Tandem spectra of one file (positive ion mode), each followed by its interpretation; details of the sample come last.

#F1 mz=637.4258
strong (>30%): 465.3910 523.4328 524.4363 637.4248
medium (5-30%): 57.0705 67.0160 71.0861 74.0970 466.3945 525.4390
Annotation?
Unknown. Observed at 12.1 min.

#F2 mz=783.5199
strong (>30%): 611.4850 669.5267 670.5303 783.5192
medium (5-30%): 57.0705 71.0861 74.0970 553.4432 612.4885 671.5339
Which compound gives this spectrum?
Not annotated. Observed at 12.2 min.

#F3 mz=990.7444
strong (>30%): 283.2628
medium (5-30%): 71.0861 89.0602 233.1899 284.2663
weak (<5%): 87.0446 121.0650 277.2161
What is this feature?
Unassigned. Observed at 12.2 min.

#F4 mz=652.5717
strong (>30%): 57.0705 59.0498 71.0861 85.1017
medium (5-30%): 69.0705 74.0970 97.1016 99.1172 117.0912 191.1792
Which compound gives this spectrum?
Likely formula C36H74O8 ([M+NH4]+, ion C36H78NO8+). Class: Organooxygen compounds. Confidence 0.95. Observed at 12.2 min.

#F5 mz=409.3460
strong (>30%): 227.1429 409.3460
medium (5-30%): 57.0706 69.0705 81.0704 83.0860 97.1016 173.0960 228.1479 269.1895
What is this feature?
Peaks explained: 227.1429 C16H19O+, 83.0860 C6H11+, 81.0704 C6H9+, 69.0705 C5H9+. The ion is C29H45O+. Confidence 0.94. Observed at 12.2 min.

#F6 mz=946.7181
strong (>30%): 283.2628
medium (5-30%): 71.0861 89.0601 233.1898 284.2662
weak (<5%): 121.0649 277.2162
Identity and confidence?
Likely formula C52H96O13 ([M+NH4]+, ion C52H100NO13+). Class: Benzene and substituted derivatives. Confidence 0.90. Observed at 12.2 min.
Ranked candidates for C52H96O13 [M+NH4]+: 47% CCCCCCCCCCCCCCCC(=O)OCCOCCOCCOCCOCCOCCOCCOCCOCCOCCOCCOc1ccc(CCCCCCCC)cc1; 53% other

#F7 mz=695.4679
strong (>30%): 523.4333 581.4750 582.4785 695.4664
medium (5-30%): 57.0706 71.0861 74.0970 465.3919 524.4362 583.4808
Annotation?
Unknown. Observed at 12.5 min.

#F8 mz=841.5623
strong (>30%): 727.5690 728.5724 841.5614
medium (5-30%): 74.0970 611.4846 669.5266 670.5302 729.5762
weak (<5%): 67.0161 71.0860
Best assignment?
No confident match or formula. Observed at 12.7 min.

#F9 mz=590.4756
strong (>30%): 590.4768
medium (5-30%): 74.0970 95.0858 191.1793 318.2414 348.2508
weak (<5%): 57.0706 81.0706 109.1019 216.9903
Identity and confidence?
Likely formula C34H65NO5 ([M+Na]+, ion C34H65NNaO5+). Class: Carboxylic acids and derivatives. This ion alone may not settle the call. Confidence 0.91. Observed at 12.7 min.

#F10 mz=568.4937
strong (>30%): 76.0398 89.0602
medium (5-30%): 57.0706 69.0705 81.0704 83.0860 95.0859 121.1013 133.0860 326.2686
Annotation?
Likely formula C34H65NO5 ([M+H]+, ion C34H66NO5+). Class: Carboxylic acids and derivatives. Confidence 0.94. Observed at 12.7 min.
Ranked candidates for C34H65NO5 [M+H]+: 48% CC(C)CCCCCCCCCCCC(=O)OC(CCCCCCCCCCCC(C)C)CC(=O)NCC(=O)O; 52% other

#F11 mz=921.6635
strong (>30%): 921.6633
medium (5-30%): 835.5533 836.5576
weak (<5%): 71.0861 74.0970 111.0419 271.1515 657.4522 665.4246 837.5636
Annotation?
Unassigned. Observed at 12.7 min.

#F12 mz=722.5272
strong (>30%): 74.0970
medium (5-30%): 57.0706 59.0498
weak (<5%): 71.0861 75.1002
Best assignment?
Not annotated. Observed at 12.7 min.

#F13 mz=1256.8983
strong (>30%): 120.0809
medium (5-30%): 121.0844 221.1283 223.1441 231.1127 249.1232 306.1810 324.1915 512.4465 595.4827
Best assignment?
Not annotated. Observed at 12.8 min.

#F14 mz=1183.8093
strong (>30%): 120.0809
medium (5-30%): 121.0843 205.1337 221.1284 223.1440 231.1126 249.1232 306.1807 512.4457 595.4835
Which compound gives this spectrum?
Not annotated. Observed at 12.8 min.

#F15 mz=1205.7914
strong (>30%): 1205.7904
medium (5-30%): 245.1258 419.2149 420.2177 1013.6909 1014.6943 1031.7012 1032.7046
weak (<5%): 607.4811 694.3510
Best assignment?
Unknown. Observed at 12.8 min.

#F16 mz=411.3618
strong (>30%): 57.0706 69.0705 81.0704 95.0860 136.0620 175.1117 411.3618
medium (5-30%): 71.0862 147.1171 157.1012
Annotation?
The ion is C29H47O+. Class: Steroids and steroid derivatives. Confidence 0.91. Observed at 13.0 min.

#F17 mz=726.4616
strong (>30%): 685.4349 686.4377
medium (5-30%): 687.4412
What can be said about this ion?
Unknown. Observed at 13.0 min.

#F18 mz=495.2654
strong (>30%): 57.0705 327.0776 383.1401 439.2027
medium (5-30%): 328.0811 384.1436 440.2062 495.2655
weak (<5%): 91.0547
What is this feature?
The ion is C30H40O4P+. Class: Organic phosphoric acids and derivatives. Possibly formed in the source. Confidence 1.00. Observed at 13.0 min.

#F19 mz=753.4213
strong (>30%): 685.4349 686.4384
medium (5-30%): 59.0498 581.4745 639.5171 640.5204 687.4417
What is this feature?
Unassigned. Observed at 13.0 min.

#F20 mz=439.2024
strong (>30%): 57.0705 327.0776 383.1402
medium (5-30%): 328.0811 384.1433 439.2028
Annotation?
The ion is C26H32O4P+. Possibly formed in the source. Confidence 0.98. Observed at 13.1 min.

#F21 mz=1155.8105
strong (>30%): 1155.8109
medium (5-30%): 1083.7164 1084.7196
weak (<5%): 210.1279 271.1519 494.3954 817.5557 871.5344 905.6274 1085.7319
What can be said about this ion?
No annotation. Observed at 13.1 min.

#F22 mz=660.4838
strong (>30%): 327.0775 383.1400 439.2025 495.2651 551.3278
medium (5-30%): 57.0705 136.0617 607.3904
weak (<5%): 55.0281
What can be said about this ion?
No annotation. Observed at 13.1 min.

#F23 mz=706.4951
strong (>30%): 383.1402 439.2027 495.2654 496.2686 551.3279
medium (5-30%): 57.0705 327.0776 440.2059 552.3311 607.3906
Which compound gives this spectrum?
Unassigned. Observed at 13.1 min.

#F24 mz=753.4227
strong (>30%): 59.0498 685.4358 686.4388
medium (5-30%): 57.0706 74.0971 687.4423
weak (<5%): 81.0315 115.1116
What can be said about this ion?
Unknown. Observed at 13.1 min.

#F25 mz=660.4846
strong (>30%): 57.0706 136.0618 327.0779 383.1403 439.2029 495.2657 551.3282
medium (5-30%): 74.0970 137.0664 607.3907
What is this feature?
Not annotated. Observed at 13.3 min.

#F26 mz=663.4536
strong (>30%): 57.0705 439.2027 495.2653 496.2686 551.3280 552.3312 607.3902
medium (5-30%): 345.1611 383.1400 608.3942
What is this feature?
Neutral formula C42H63O4P ([M+H]+); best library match Tris(2,4-di-tert-butylphenyl)phosphate, SMILES CC(C)(C)c1ccc(OP(=O)(Oc2ccc(C(C)(C)C)cc2C(C)(C)C)Oc2ccc(C(C)(C)C)cc2C(C)(C)C)c(C(C)(C)C)c1. (Organic acids and derivatives / Organic phosphoric acids and derivatives). Observed at 13.4 min.

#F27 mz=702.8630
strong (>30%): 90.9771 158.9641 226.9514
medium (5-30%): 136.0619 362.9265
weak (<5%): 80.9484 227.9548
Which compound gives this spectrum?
Unassigned. Observed at 13.6 min.

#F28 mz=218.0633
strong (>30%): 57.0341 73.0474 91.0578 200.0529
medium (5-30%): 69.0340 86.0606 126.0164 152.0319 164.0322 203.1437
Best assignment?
The ion is C6H13NNaO6+. This ion alone may not settle the call. Confidence 0.97. Observed at 14.4 min.

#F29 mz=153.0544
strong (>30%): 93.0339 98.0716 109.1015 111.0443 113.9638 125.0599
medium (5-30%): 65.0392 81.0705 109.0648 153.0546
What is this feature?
The ion is C8H9O3+. Confidence 1.00. Observed at 14.5 min.

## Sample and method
Source given for the study: environmental samples
MS platform: Q Exactive HF
Preparation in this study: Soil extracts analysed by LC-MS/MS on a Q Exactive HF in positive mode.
Run details: material: forest soil; setting: forest; method: positive mode LC-MS/MS, Q Exactive HF
Title: Tuebingen Forest Soil Meta-Metabolome
